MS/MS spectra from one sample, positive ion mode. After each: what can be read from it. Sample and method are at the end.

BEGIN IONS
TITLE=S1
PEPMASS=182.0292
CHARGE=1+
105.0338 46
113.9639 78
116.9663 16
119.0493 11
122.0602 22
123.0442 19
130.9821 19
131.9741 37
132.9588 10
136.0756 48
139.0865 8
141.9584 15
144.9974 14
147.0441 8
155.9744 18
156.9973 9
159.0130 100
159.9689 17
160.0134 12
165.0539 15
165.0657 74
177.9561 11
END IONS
No confident match or formula. It comes off at 0.4 min.

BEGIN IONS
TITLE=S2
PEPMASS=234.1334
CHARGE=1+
83.0496 8 C5H7O+
87.0454 5
88.0761 100
89.0610 6
100.0773 5
101.0601 10 C5H9O2+
111.0443 78 C6H7O2+
112.0477 7
128.0724 9
129.0546 17 C6H9O3+
149.0708 36
155.0701 94
156.0757 9
163.0299 6
172.9541 4
173.0808 39 C8H13O4+ (C2H7NO lost)
193.9318 4
199.0992 5
207.0569 9
207.1364 86
211.9440 6
217.1068 38 C10H17O5+ (NH3 lost)
END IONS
Ion formula C10H20NO5+; adduct and structure open. Confidence 1.00. It comes off at 0.6 min.

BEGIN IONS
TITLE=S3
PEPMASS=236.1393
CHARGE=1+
87.0445 4 C4H7O2+
88.0397 9 C3H6NO2+
88.0761 100 C4H10NO+
89.0602 4
89.0803 5
101.0610 3
111.0455 2
114.0563 2
149.0708 36 C8H9N2O+ (C4H9NO lost)
150.0746 4
165.0677 3
169.9327 4
183.9118 5
201.9224 6
203.0847 3
203.9380 4
213.9224 20
213.9406 3
214.9277 2
219.9365 2
236.1400 12 C12H18N3O2+ precursor
END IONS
C12H18N3O2+; most likely C12H17N3O2 as [M+H]+. No structure assigned. Confidence 0.95. It comes off at 1.1 min.
Ranked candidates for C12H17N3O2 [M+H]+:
  0.23 N-(3-amino-4-methylphenyl)morpholine-4-carboxamide, Cc1ccc(NC(=O)N2CCOCC2)cc1N
  0.05 N-(5-amino-2-methylphenyl)morpholine-4-carboxamide, Cc1ccc(N)cc1NC(=O)N1CCOCC1
  0.72 something else

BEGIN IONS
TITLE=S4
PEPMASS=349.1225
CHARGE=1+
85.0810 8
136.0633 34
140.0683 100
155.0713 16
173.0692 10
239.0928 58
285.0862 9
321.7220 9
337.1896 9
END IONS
No confident match or formula. It comes off at 1.2 min.

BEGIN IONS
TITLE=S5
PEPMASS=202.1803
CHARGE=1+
84.0813 1 C5H10N+
85.0289 4
85.0654 2 C5H9O+
102.0917 46 C5H12NO+
103.0950 3
111.0443 2
114.0915 1
115.0756 1
123.1170 2 C9H15+ (C2H9NO2 lost)
128.1433 1
128.9508 1
129.0548 1
146.1174 2 C7H16NO2+ (C4H8 lost)
146.9612 1
185.0701 1
202.1800 100 C11H24NO2+ precursor
END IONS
[M+H]+ of C11H23NO2. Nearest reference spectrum 4-Hydroxy-1-(2-hydroxyethyl)-2,2,6,6-tetramethylpiperidine, CC1(C)CC(O)CC(C)(C)N1CCO; the fit is partial, so an isomer is as likely. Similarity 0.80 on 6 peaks. It comes off at 0.4 min.

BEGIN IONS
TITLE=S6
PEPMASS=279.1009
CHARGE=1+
84.0449 32 C4H6NO+
84.9602 8
102.0565 7
104.0532 67 C4H10NS+
122.0619 3
130.0500 18 C5H8NO3+
133.0318 67 C5H9O2S+
134.0359 6
149.0230 5 C8H5O3+
150.0583 100 C5H12NO2S+
151.0619 8
155.0701 5
168.0652 7 C8H10NO3+
173.0811 10 C8H13O4+
208.0393 6
216.0689 10 C9H14NO3S+ (CH5NO2 lost)
233.0733 6
251.0447 5
251.0808 5
262.0131 9
262.0740 8 C10H16NO5S+ (NH3 lost)
279.1006 15 C10H19N2O5S+ precursor
END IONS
C10H19N2O5S+; most likely C10H18N2O5S as [M+H]+. No structure assigned. Class: Carboxylic acids and derivatives. Confidence 0.98. It comes off at 0.6 min.
Ranked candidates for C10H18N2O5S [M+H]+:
  0.11 gamma-Glutamylmethionine, CSCCC(NC(=O)CCC(N)C(=O)O)C(=O)O
  0.89 something else

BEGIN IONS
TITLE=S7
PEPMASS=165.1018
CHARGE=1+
84.9602 6
103.0545 4
106.0655 4 C7H8N+ (C2H5NO lost)
107.0494 3
108.0684 2
120.0809 100 C8H10N+ (CH3NO lost)
121.0760 2
121.0843 5
123.0918 29 C7H11N2+ (C2H2O lost)
124.0758 12 C7H10NO+ (C2H3N lost)
124.0949 2
125.1074 10
126.0914 7 C7H12NO+ (C2HN lost)
131.0492 3
147.0915 3
149.0708 15 C8H9N2O+ (CH4 lost)
165.1017 22 C9H13N2O+ precursor
END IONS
C9H13N2O+; most likely C9H12N2O as [M+H]+. No structure assigned. Confidence 0.93. It comes off at 0.6 min.

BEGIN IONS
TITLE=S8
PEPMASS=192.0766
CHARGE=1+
87.0446 2
106.0654 11 C7H8N+ (C2H2N2O2 lost)
107.0737 3
121.0762 9 C7H9N2+ (C2HNO2 lost)
124.0759 4
132.0444 3
134.0474 15 C7H6N2O+•
135.0436 9 C8H7O2+ (CH3N3 lost)
147.0552 25 C8H7N2O+ (CH3NO lost)
148.0582 2
149.0709 100 C8H9N2O+ (HNCO lost)
150.0745 9
175.0501 46 C9H7N2O2+ (NH3 lost)
176.0539 6
192.0766 62 C9H10N3O2+ precursor
END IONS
Ion formula C9H10N3O2+; adduct and structure open. Confidence 1.00. It comes off at 1.0 min.

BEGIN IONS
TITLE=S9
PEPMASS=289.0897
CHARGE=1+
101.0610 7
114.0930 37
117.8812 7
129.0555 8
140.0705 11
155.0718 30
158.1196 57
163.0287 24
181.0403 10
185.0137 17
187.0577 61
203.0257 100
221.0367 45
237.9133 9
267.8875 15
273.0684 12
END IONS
Unassigned. It comes off at 1.0 min.

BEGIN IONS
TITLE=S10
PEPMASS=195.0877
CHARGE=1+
89.0602 13
133.0859 3
135.0441 3
135.0551 22 C7H7N2O+ (CH4N2O lost)
161.0344 11
172.9523 2
178.0610 100 C8H8N3O2+ (NH3 lost)
179.0645 11
195.0880 4 C8H11N4O2+ precursor
END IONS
Ion formula C8H11N4O2+; adduct and structure open. Confidence 1.00. It comes off at 0.7 min.

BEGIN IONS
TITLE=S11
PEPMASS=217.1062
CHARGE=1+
83.0496 8 C5H7O+
89.0601 4 C4H9O2+
101.0600 5 C5H9O2+
111.0443 100 C6H7O2+
112.0476 8
127.0754 3
129.0546 11 C6H9O3+ (C4H8O2 lost)
155.0701 74
156.0735 8
173.0807 25 C8H13O4+ (C2H4O lost)
174.0841 3
199.0964 3
200.0428 3
217.1055 38 C10H17O5+ precursor
END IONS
Ion formula C10H17O5+; adduct and structure open. Confidence 0.99. It comes off at 0.8 min.

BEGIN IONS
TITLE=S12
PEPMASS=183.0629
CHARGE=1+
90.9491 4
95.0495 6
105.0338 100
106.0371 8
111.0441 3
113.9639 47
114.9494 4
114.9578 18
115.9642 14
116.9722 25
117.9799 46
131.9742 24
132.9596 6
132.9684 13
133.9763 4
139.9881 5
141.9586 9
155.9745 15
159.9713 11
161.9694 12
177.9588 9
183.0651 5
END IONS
Not annotated. It comes off at 0.8 min.

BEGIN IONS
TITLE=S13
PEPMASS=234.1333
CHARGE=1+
83.0504 10
87.0454 9
88.0762 18
89.0602 14 C4H9O2+
101.0613 14
103.0393 11 C4H7O3+
111.0443 94 C6H7O2+
112.0490 9
128.0725 13
129.0546 28 C6H9O3+
148.0649 8
149.0710 16
155.0702 100
156.0759 12
163.0301 8
165.0919 8
171.0671 7
173.0809 46 C8H13O4+ (C2H7NO lost)
192.0766 18
207.0541 13
217.1070 55 C10H17O5+ (NH3 lost)
218.1134 7
END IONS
Ion formula C10H20NO5+; adduct and structure open. Confidence 1.00. It comes off at 0.9 min.

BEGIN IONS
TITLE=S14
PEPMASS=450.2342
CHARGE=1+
83.0502 5 C5H7O+
83.0864 4
87.8715 3
111.0455 8
129.0559 4
155.0701 100
173.0809 26 C8H13O4+
216.0769 8
217.1103 21 C13H15NO2+•
242.8687 4
385.0300 4
389.1872 15
433.2063 83 C20H33O10+ (NH3 lost)
434.2136 25 C20H34O10+•
END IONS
Ion formula C20H36NO10+; adduct and structure open. Class: Carboxylic acids and derivatives. Confidence 0.99. It comes off at 1.3 min.

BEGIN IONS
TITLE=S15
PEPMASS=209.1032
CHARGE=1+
106.0653 2
147.0551 4 C8H7N2O+ (CH6N2O lost)
149.0708 27 C8H9N2O+ (CH4N2O lost)
150.0744 3
175.0500 11
192.0764 100 C9H10N3O2+ (NH3 lost)
193.0800 12
209.1030 4 C9H13N4O2+ precursor
END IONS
Ion formula C9H13N4O2+; adduct and structure open. Confidence 1.00. It comes off at 1.0 min.

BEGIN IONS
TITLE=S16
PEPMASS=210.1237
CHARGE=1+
103.0756 2
130.0653 2
133.0889 3
147.0553 2
147.0918 3
148.0755 3
149.0708 23 C8H9N2O+ (C2H7NO lost)
150.0745 4
160.0629 6
167.1178 3
175.0505 11
175.0864 59 C10H11N2O+ (H2O + NH3 lost)
176.0538 5
176.0900 7
187.9158 3
192.0766 64
193.0799 26
193.0971 100 C10H13N2O2+ (NH3 lost)
194.0817 2
194.1001 14
205.9270 3
210.1236 23 C10H16N3O2+ precursor
END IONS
C10H16N3O2+; most likely C10H15N3O2 as [M+H]+. No structure assigned. Class: Benzene and substituted derivatives. Confidence 0.96. It comes off at 0.5 min.

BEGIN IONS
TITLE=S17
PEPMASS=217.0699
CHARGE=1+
83.0497 8 C5H7O+
89.0602 4
101.0600 5 C5H9O2+
111.0443 100 C6H7O2+
112.0475 8
127.0753 3
129.0547 10 C7H8NNa+•
155.0702 73
156.0736 9
173.0807 25 C7H10N4Na+ (CO2 lost)
174.0844 3
199.0967 3
200.0429 8 C8H7N3NaO2+ (NH3 lost)
217.0698 83 C8H10N4NaO2+ precursor
END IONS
Ion formula C8H10N4NaO2+; adduct and structure open. Another ion of the same compound would help confirm this. Confidence 0.95. It comes off at 0.7 min.

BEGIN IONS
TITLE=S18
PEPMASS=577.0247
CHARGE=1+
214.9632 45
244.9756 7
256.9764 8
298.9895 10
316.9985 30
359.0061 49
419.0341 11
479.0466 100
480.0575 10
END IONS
Unknown. It comes off at 0.4 min.

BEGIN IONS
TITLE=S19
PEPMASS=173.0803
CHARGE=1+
83.0497 17 C5H7O+ (C3H6O3 lost)
84.0449 6
87.0445 6 C4H7O2+ (C4H6O2 lost)
88.9689 6
90.9481 4
100.0761 4
100.1124 7
101.0600 21 C5H9O2+ (C3H4O2 lost)
105.9350 15
111.0443 44 C6H7O2+ (C2H6O2 lost)
113.9638 5
114.0916 4
123.9454 16
127.0754 5 C7H11O2+ (CH2O2 lost)
128.1434 8
128.9508 38
129.0546 23 C6H9O3+ (C2H4O lost)
146.9612 30
151.9402 4
155.0701 40
156.0742 4
173.0800 100 C8H13O4+ precursor
END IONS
Ion formula C8H13O4+; adduct and structure open. Possibly formed in the source. Confidence 0.99. It comes off at 0.5 min.

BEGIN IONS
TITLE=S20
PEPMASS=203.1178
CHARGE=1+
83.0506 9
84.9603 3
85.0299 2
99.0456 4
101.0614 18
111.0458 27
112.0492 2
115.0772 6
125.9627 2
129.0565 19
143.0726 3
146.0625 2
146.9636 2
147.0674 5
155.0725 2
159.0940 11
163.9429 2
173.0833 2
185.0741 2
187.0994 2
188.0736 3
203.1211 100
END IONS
Unknown. It comes off at 1.2 min.

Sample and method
Source: Homo sapiens
Acquired on: Q Exactive
Study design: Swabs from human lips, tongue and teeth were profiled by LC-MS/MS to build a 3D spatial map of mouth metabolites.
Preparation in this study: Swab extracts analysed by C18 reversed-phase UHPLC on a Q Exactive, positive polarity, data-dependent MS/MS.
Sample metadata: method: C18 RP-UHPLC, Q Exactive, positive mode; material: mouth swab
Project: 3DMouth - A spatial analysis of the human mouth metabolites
Keywords: Human, Swab, Mouth, Teeth
